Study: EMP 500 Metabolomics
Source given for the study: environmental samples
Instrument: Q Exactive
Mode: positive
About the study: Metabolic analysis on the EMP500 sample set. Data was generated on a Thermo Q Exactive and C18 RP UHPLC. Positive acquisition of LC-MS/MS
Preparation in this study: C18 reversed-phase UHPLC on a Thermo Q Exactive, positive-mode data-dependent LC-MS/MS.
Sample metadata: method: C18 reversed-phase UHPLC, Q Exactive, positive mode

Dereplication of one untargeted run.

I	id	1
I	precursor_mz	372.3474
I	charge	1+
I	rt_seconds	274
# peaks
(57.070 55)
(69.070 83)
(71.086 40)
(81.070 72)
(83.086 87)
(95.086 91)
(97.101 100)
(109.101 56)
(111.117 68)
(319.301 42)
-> Composition C22H46NO3+; not identified further. Estimated probability 0.99.
Peak assignments: 57.070 = C4H9+; 69.070 = C5H9+; 71.086 = C5H11+; 81.070 = C6H9+; 83.086 = C6H11+; 95.086 = C7H11+; 97.101 = C7H13+; 109.101 = C8H13+; 111.117 = C8H15+; 319.301 = C22H39O+ (loss of 2 H2O + NH3)

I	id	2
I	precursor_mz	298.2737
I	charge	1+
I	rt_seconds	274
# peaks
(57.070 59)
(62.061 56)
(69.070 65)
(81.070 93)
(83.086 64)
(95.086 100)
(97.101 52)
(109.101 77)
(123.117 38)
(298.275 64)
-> N-acylethanolamine; NAE 16:1; C18H35NO2; [M+H]+.
Peak assignments: 57.070 = C4H9+; 62.061 = C2H8NO+; 69.070 = C5H9+; 81.070 = C6H9+; 83.086 = C6H11+; 95.086 = C7H11+; 97.101 = C7H13+; 109.101 = C8H13+ (loss of C10H23NO2); 123.117 = C9H15+ (loss of C9H21NO2); 298.275 = C18H36NO2+ precursor

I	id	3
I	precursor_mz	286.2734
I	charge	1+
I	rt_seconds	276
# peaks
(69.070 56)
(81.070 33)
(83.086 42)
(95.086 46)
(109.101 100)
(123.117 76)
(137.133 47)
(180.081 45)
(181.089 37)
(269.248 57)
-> Ion C17H36NO2+, likely [M+NH4]+ of C17H32O2; structure open. Estimated probability 0.95.
Peak assignments: 69.070 = C5H9+; 81.070 = C6H9+; 83.086 = C6H11+; 95.086 = C7H11+ (loss of C10H25NO2); 109.101 = C8H13+ (loss of C9H23NO2); 123.117 = C9H15+ (loss of C8H21NO2); 137.133 = C10H17+ (loss of C7H19NO2); 269.248 = C17H33O2+ (loss of NH3)

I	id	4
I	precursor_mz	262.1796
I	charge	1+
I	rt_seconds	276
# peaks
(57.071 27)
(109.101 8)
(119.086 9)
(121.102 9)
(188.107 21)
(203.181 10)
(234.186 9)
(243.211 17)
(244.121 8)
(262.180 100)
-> Composition C16H24NO2+; not identified further. Estimated probability 0.96.
Peak assignments: 57.071 = C4H9+; 109.101 = C8H13+ (loss of C8H11NO2); 119.086 = C9H11+ (loss of C7H13NO2); 121.102 = C9H13+ (loss of C7H11NO2); 188.107 = C12H14NO+ (loss of C4H10O); 203.181 = C15H23+ (loss of CHNO2); 234.186 = C15H24NO+ (loss of CO); 262.180 = C16H24NO2+ precursor

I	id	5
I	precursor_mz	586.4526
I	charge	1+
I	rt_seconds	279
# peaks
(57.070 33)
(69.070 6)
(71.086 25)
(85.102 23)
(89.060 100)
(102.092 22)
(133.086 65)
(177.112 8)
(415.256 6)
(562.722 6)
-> Composition C29H64NO10+; not identified further. Likely class: Organooxygen compounds. Estimated probability 1.00.
Peak assignments: 57.070 = C4H9+; 69.070 = C5H9+; 71.086 = C5H11+; 85.102 = C6H13+; 89.060 = C4H9O2+; 133.086 = C6H13O3+; 177.112 = C8H17O4+; 415.256 = C18H39O10+ (loss of C11H25N)

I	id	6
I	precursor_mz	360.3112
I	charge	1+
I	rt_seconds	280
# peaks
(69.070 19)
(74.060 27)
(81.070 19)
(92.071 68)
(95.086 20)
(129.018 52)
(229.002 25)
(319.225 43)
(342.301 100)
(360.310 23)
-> Ion C20H42NO4+, likely [M+H]+ of C20H41NO4; structure open. Estimated probability 0.94.
Peak assignments: 69.070 = C5H9+; 74.060 = C3H8NO+; 81.070 = C6H9+; 92.071 = C3H10NO2+; 95.086 = C7H11+; 342.301 = C20H40NO3+ (loss of H2O); 360.310 = C20H42NO4+ precursor

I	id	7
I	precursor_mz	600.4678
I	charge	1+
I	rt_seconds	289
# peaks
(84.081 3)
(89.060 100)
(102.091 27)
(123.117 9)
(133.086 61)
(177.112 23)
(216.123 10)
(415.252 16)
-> Composition C30H66NO10+; not identified further. Likely class: Organooxygen compounds. Estimated probability 1.00.
Peak assignments: 89.060 = C4H9O2+; 123.117 = C9H15+; 133.086 = C6H13O3+; 177.112 = C8H17O4+; 216.123 = C10H18NO4+; 415.252 = C18H39O10+ (loss of C12H27N)

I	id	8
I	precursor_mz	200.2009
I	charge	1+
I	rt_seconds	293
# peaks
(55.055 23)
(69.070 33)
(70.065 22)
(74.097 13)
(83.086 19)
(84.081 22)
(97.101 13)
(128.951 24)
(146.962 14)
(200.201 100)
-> Ion C12H26NO+, likely [M+H]+ of C12H25NO; structure open. Estimated probability 0.98.
Peak assignments: 55.055 = C4H7+ (loss of C8H19NO); 69.070 = C5H9+ (loss of C7H17NO); 70.065 = C4H8N+ (loss of C8H18O); 74.097 = C4H12N+ (loss of C8H14O); 83.086 = C6H11+ (loss of C6H15NO); 84.081 = C5H10N+ (loss of C7H16O); 97.101 = C7H13+ (loss of C5H13NO); 200.201 = C12H26NO+ precursor

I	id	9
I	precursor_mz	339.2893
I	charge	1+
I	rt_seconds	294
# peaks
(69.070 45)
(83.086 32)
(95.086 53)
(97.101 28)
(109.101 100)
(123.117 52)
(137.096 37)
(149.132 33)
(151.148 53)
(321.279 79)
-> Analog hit: FA 18:1 | [M+H]+ | delta +56.0262 | +C3H4O. So [M+H]+ of C21H38O3. The formula is firmer than the structure.
Peak assignments: 69.070 = C5H9+; 83.086 = C6H11+; 95.086 = C7H11+; 97.101 = C7H13+; 109.101 = C8H13+; 123.117 = C9H15+; 137.096 = C9H13O+; 149.132 = C11H17+ (loss of C10H22O3); 151.148 = C11H19+ (loss of C10H20O3); 321.279 = C21H37O2+ (loss of H2O)

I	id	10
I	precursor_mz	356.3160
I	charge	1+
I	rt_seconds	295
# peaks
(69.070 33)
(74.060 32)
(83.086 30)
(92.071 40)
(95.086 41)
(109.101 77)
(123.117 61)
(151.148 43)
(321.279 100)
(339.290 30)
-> Composition C21H42NO3+; not identified further. Estimated probability 1.00.
Peak assignments: 69.070 = C5H9+; 83.086 = C6H11+; 95.086 = C7H11+; 109.101 = C8H13+; 123.117 = C9H15+; 151.148 = C11H19+; 321.279 = C21H37O2+ (loss of H2O + NH3); 339.290 = C21H39O3+ (loss of NH3)

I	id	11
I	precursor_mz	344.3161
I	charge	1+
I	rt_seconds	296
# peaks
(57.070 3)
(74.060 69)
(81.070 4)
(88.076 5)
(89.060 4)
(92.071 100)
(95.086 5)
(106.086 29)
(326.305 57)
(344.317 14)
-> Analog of Thr-C17:0 (CCCCCCCCCCCCCCCCC(=O)NC(C(=O)O)C(C)O); mass difference -27.9949, -CO. Formula C20H41NO3, [M+H]+. Treat the relationship as a lead only.
Peak assignments: 74.060 = C3H8NO+; 81.070 = C6H9+; 92.071 = C3H10NO2+; 95.086 = C7H11+; 326.305 = C20H40NO2+ (loss of H2O); 344.317 = C20H42NO3+ precursor

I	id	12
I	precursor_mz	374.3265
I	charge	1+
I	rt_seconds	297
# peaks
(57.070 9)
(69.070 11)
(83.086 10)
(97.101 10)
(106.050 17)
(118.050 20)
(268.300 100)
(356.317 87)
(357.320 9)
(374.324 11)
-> Ion C21H44NO4+, likely [M+H]+ of C21H43NO4; structure open. Estimated probability 0.98.
Peak assignments: 57.070 = C4H9+; 69.070 = C5H9+; 83.086 = C6H11+; 97.101 = C7H13+; 106.050 = C3H8NO3+; 118.050 = C4H8NO3+; 268.300 = C18H38N+ (loss of C3H6O4); 356.317 = C21H42NO3+ (loss of H2O); 374.324 = C21H44NO4+ precursor

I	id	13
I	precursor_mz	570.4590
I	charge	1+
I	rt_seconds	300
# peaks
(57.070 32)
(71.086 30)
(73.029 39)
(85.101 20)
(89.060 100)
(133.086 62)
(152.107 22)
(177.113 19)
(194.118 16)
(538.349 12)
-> Composition C29H64NO9+; not identified further. Likely class: Organooxygen compounds. Estimated probability 1.00.
Peak assignments: 57.070 = C4H9+; 71.086 = C5H11+; 73.029 = C3H5O2+; 85.101 = C6H13+; 89.060 = C4H9O2+; 133.086 = C6H13O3+; 152.107 = C9H14NO+; 177.113 = C8H17O4+; 194.118 = C11H16NO2+

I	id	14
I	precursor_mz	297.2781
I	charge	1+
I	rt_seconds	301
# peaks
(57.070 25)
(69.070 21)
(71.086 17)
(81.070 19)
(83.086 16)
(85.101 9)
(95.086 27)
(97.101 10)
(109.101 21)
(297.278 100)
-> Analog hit: FA 22:1 | [M+H]+ | delta -42.0470 | -C3H6. So [M+H]+ of C19H36O2. Reads as C3H6 fewer (shorter chain). The scaffold is a hypothesis.
Peak assignments: 57.070 = C4H9+; 69.070 = C5H9+; 71.086 = C5H11+; 81.070 = C6H9+; 83.086 = C6H11+; 85.101 = C6H13+; 95.086 = C7H11+; 97.101 = C7H13+; 109.101 = C8H13+ (loss of C11H24O2); 297.278 = C19H37O2+ precursor

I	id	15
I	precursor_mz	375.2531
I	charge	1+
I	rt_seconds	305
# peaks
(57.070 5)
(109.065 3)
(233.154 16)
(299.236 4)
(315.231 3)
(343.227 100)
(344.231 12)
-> Ion C23H35O4+, likely [M+H]+ of C23H34O4; structure open. Likely class: Organooxygen compounds. Estimated probability 0.97.
Peak assignments: 57.070 = C4H9+; 233.154 = C15H21O2+ (loss of C8H14O2); 299.236 = C21H31O+ (loss of C2H4O3); 343.227 = C22H31O3+ (loss of CH4O)
Possible structures for C23H34O4 [M+H]+ (probability): COC(=O)C1CCCCC1C(=O)c1cc(C(C)(C)C)c(O)c(C(C)(C)C)c1 (in silico) 0.10; none of these 0.90

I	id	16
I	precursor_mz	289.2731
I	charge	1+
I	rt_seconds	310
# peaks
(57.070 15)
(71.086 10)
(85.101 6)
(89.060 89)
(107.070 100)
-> Ion C17H37O3+, likely [M+H]+ of C17H36O3; structure open. Estimated probability 0.96.
Peak assignments: 57.070 = C4H9+; 71.086 = C5H11+; 85.101 = C6H13+; 107.070 = C4H11O3+ (loss of C13H26)
Possible structures for C17H36O3 [M+H]+ (probability): 2-(2-tridecoxyethoxy)ethanol, CCCCCCCCCCCCCOCCOCCO 0.27; none of these 0.73

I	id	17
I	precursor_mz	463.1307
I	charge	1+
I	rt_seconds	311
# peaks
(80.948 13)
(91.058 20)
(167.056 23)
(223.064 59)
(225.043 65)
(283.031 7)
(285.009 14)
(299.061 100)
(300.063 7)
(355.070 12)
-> Composition C23H22F3N2O3S+; not identified further. Estimated probability 0.92.
Peak assignments: 91.058 = C4H11S+; 299.061 = C16H13NO3S+•

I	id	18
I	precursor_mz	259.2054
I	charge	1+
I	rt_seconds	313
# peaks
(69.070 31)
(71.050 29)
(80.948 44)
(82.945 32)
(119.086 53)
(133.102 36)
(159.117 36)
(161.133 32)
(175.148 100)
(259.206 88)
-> Composition C18H27O+; not identified further. Likely class: Prenol lipids. Estimated probability 1.00.
Peak assignments: 69.070 = C5H9+ (loss of C13H18O); 71.050 = C4H7O+ (loss of C14H20); 119.086 = C9H11+ (loss of C9H16O); 133.102 = C10H13+ (loss of C8H14O); 159.117 = C12H15+ (loss of C6H12O); 161.133 = C12H17+ (loss of C6H10O); 175.148 = C13H19+ (loss of C5H8O); 259.206 = C18H27O+ precursor

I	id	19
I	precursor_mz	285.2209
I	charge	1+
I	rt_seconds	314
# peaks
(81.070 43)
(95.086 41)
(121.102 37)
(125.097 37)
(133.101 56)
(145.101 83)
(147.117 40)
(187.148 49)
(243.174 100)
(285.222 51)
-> Composition C20H29O+; not identified further. Estimated probability 0.99.
Peak assignments: 81.070 = C6H9+; 95.086 = C7H11+ (loss of C13H18O); 121.102 = C9H13+ (loss of C11H16O); 125.097 = C8H13O+ (loss of C12H16); 133.101 = C10H13+ (loss of C10H16O); 145.101 = C11H13+ (loss of C9H16O); 147.117 = C11H15+ (loss of C9H14O); 187.148 = C14H19+ (loss of C6H10O); 243.174 = C17H23O+ (loss of C3H6); 285.222 = C20H29O+ precursor

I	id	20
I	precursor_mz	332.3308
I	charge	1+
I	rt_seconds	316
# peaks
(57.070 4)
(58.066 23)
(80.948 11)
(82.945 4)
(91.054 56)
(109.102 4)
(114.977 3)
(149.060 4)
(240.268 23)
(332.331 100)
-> Composition C23H42N+; not identified further. Likely class: Benzene and substituted derivatives. Estimated probability 1.00.
Peak assignments: 57.070 = C4H9+; 58.066 = C3H8N+; 91.054 = C7H7+; 109.102 = C8H13+; 240.268 = C16H34N+ (loss of C7H8); 332.331 = C23H42N+ precursor

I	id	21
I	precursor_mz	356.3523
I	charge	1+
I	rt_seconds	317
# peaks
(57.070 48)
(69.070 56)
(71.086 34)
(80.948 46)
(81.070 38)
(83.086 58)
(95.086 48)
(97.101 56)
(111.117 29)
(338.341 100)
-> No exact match. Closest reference: FA 22:1 ([M+H]+ 339.3258), shifted by +17.0265 (+H3N). That gives C22H46NO2+. The link is tentative.
Peak assignments: 57.070 = C4H9+; 69.070 = C5H9+; 71.086 = C5H11+; 81.070 = C6H9+; 83.086 = C6H11+; 95.086 = C7H11+; 97.101 = C7H13+; 111.117 = C8H15+; 338.341 = C22H44NO+ (loss of H2O)

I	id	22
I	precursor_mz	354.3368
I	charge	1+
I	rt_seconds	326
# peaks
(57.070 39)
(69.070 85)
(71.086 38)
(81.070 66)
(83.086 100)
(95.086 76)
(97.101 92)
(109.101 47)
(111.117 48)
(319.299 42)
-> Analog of FA 22:1 amide; mass difference +15.9949, +O. That gives C22H43NO2 ([M+H]+). The link is tentative.
Peak assignments: 57.070 = C4H9+; 69.070 = C5H9+; 71.086 = C5H11+; 81.070 = C6H9+; 83.086 = C6H11+; 95.086 = C7H11+; 97.101 = C7H13+; 109.101 = C8H13+; 111.117 = C8H15+; 319.299 = C22H39O+ (loss of H2O + NH3)

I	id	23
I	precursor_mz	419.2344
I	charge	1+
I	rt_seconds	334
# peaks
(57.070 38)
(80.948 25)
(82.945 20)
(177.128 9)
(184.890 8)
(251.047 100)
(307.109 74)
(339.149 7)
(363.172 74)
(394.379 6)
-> Ion C24H36O4P+, likely [M+H]+ of C24H35O4P; structure open. Likely class: Organic phosphoric acids and derivatives. Estimated probability 0.96.
Peak assignments: 57.070 = C4H9+; 177.128 = C12H17O+; 251.047 = C12H12O4P+ (loss of C12H24); 307.109 = C16H20O4P+ (loss of C8H16); 363.172 = C20H28O4P+ (loss of C4H8)
Possible structures for C24H35O4P [M+H]+ (probability): CC(C)(C)c1ccc(OP(=O)(O)Oc2ccccc2C(C)(C)C)c(C(C)(C)C)c1 0.22; CC(C)(C)c1ccc(OP(=O)(O)Oc2ccc(C(C)(C)C)cc2C(C)(C)C)cc1 (in silico) 0.05; none of these 0.73

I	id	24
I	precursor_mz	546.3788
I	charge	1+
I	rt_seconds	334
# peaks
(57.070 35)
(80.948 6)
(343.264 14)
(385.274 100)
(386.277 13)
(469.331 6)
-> Ion C32H52NO6+, likely [M+NH4]+ of C32H48O6; structure open. Likely class: Prenol lipids. Estimated probability 0.92.
Peak assignments: 57.070 = C4H9+; 343.264 = C23H35O2+; 385.274 = C25H37O3+ (loss of C7H15NO3); 469.331 = C30H45O4+ (loss of C2H7NO2)

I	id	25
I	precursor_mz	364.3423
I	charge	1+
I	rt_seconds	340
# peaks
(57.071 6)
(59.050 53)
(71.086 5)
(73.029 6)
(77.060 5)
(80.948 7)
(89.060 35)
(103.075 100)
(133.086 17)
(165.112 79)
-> Ion C20H46NO4+, likely [M+NH4]+ of C20H42O4; structure open. Estimated probability 0.95.
Peak assignments: 57.071 = C4H9+; 59.050 = C3H7O+; 71.086 = C5H11+; 73.029 = C3H5O2+; 77.060 = C3H9O2+; 103.075 = C5H11O2+; 165.112 = C7H17O4+ (loss of C13H29N)
Possible structures for C20H42O4 [M+NH4]+ (probability): 1-[2-[2-(2-methoxyethoxy)ethoxy]ethoxy]tridecane, CCCCCCCCCCCCCOCCOCCOCCOC 0.49; CCCCCCCCCCCC(C)OCCOCCOCCOC (in silico) 0.04; none of these 0.47

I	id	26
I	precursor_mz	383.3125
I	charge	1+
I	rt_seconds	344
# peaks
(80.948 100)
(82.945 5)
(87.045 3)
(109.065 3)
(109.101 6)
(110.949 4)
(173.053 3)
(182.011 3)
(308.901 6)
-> No annotation.

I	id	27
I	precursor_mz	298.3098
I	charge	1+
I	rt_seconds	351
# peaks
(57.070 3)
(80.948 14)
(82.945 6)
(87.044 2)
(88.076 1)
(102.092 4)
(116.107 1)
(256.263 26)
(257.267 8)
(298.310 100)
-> Ion C19H40NO+, likely [M+H]+ of C19H39NO; structure open. Likely class: Fatty Acyls. Estimated probability 0.90.
Peak assignments: 57.070 = C4H9+; 88.076 = C4H10NO+; 102.092 = C5H12NO+ (loss of C14H28); 116.107 = C6H14NO+ (loss of C13H26); 256.263 = C16H34NO+ (loss of C3H6); 298.310 = C19H40NO+ precursor

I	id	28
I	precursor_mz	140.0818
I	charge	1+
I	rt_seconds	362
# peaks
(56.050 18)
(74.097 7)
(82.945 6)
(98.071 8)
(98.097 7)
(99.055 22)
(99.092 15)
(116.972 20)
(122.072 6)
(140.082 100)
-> Composition C6H10N3O+; not identified further. Estimated probability 0.99.
Peak assignments: 56.050 = C3H6N+ (loss of C3H4N2O); 98.071 = C4H8N3+ (loss of C2H2O); 99.055 = C4H7N2O+ (loss of C2H3N); 122.072 = C6H8N3+ (loss of H2O); 140.082 = C6H10N3O+ precursor

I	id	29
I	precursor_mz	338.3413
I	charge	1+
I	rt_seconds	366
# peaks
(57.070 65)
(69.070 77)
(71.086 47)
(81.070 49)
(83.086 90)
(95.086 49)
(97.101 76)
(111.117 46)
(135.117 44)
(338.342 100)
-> [M+H]+ of FA 22:1 amide, C22H43NO; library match, given at the level the spectrum supports. Double-bond position and branching are not determined.
Peak assignments: 57.070 = C4H9+; 69.070 = C5H9+; 71.086 = C5H11+; 81.070 = C6H9+; 83.086 = C6H11+; 95.086 = C7H11+; 97.101 = C7H13+; 111.117 = C8H15+; 135.117 = C10H15+; 338.342 = C22H44NO+ precursor

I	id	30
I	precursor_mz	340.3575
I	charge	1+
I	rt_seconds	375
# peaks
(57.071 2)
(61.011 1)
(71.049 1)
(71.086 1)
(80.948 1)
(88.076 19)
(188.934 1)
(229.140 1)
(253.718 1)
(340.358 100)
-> Ion C22H46NO+, likely [M+H]+ of C22H45NO; structure open. Estimated probability 0.98.
Peak assignments: 57.071 = C4H9+; 71.049 = C4H7O+; 71.086 = C5H11+; 88.076 = C4H10NO+; 340.358 = C22H46NO+ precursor
Possible structures for C22H45NO [M+H]+ (probability): N-octadecylbutanamide, CCCCCCCCCCCCCCCCCCNC(=O)CCC 0.47; 2-methyl-N-octadecylpropanamide, CCCCCCCCCCCCCCCCCCNC(=O)C(C)C 0.04; none of these 0.49
